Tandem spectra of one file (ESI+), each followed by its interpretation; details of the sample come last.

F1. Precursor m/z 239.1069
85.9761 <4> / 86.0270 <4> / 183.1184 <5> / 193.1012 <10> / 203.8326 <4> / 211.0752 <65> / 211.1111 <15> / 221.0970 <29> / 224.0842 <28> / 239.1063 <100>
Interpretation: Composition C16H15O2+; not identified further. RT 172 s.

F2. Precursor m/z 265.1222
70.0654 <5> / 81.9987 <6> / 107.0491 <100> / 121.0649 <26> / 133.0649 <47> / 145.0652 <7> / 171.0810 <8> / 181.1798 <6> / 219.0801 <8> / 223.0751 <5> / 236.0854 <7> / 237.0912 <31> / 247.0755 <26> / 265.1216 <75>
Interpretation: Composition C18H17O2+; not identified further. RT 190 s.

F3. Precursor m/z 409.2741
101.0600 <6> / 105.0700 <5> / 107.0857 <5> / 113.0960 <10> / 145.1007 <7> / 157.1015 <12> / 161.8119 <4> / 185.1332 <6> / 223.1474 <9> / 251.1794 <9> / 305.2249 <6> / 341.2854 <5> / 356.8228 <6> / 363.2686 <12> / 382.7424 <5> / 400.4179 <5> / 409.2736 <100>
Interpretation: Best ion formula, uncertain: C27H37O3+. RT 208 s.

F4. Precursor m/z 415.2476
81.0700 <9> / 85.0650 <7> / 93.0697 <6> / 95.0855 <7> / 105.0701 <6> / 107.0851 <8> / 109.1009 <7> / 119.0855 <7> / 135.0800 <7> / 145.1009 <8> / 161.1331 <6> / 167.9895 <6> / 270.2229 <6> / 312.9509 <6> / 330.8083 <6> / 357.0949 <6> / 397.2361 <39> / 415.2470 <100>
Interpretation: Main product ions: 397.2361 C25H33O4+, 145.1009 C11H13+, 107.0851 C8H11+, 81.0700 C6H9+. Composition C25H35O5+; not identified further. RT 235 s.

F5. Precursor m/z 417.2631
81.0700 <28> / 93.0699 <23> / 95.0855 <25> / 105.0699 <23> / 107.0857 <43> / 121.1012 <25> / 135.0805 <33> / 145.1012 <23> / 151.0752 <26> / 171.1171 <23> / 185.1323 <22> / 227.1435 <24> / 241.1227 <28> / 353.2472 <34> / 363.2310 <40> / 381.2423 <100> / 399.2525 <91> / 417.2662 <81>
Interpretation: Level 3: related to the [M+H-H2O]+ ion of Gitoxigenin, CC12CCC(O)CC1CCC1C2CCC2(C)C(C3=CC(=O)OC3)C(O)CC12O, with +C2H4O (+44.0262 Da). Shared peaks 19, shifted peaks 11. That gives C25H37O5+. The scaffold is a hypothesis. RT 250 s.

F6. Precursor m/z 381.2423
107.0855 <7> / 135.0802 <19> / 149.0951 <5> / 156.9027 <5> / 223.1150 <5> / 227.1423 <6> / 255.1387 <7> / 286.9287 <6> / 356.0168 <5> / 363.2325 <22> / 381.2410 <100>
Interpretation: Composition C25H33O3+; not identified further. RT 252 s.

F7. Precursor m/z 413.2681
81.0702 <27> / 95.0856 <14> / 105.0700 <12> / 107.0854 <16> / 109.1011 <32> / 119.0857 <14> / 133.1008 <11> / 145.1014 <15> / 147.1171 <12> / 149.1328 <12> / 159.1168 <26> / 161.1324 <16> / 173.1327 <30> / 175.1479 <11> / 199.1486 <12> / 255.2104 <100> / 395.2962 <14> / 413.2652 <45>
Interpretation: Fragment formulas: 255.2104 C19H27+, 109.1011 C8H13+. Composition C26H37O4+; not identified further. Likely class: Steroids and steroid derivatives. RT 291 s.

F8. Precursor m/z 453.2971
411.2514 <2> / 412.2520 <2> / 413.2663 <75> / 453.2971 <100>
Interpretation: Composition C27H42NaO4+; not identified further. Likely class: Steroids and steroid derivatives. Another ion of the same compound would help confirm this. RT 315 s.

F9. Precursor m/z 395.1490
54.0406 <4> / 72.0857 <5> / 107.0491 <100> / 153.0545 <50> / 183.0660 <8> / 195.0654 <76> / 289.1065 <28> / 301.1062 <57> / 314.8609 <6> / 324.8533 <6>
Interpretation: Peaks explained: 301.1062 C17H17O5+, 289.1065 C16H17O5+, 195.0654 C10H11O4+, 183.0660 C9H11O4+, 153.0545 C8H9O3+, 107.0491 C7H7O+. Composition C23H23O6+; not identified further. Likely class: Diarylheptanoids. RT 337 s.

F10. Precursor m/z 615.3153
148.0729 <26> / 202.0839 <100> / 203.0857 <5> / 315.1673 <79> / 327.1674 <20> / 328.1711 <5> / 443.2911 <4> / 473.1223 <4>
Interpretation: Fragment formulas: 202.0839 C10H13NNaO2+, 148.0729 C7H11NNaO+. Ion C33H44N4NaO6+, likely [M+Na]+ of C33H44N4O6; structure open. RT 396 s.
Candidates for C33H44N4O6 [M+Na]+, with the chance of each: C=CC1=C(C)C(Cc2[nH]c(CC3=C(CCC(=O)O)C(C)C(=CC4NC(=O)C(C)C4CC)N3)c(CCC(=O)O)c2C)NC1=O (14%) | not listed (86%)

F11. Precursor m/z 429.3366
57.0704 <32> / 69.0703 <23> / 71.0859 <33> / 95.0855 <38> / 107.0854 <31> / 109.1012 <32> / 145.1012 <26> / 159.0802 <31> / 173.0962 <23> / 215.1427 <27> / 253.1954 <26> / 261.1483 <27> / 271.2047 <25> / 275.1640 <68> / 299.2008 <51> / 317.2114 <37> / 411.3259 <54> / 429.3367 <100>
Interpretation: Peaks explained: 411.3259 C28H43O2+, 299.2008 C20H27O2+, 275.1640 C17H23O3+. Composition C28H45O3+; not identified further. RT 420 s.

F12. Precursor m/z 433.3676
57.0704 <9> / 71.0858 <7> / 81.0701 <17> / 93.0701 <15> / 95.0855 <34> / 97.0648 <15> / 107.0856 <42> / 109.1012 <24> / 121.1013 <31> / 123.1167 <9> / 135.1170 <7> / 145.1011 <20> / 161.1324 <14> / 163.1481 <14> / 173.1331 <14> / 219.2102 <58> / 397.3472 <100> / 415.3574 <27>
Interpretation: Composition C28H49O3+; not identified further. RT 459 s.

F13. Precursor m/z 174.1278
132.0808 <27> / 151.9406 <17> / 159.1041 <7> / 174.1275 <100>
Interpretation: Ion C12H16N+, likely [M+H]+ of C12H15N; structure open. RT 558 s.
Candidates for C12H17NO [M+H-H2O]+, with the chance of each: Pentedrone, CCCC(NC)C(=O)c1ccccc1 (10%) | not listed (90%)

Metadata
Organism or sample type: Rattus
Instrument: Q Exactive
Preparation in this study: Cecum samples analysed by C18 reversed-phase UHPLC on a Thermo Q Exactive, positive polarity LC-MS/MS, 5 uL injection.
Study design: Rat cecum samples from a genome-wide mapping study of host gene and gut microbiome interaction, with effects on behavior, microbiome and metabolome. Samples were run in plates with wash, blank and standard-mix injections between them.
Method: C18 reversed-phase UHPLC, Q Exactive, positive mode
Material: cecum
Study: SEED - Rat Cecum
Keywords: SEED, CMI, rat, cecum
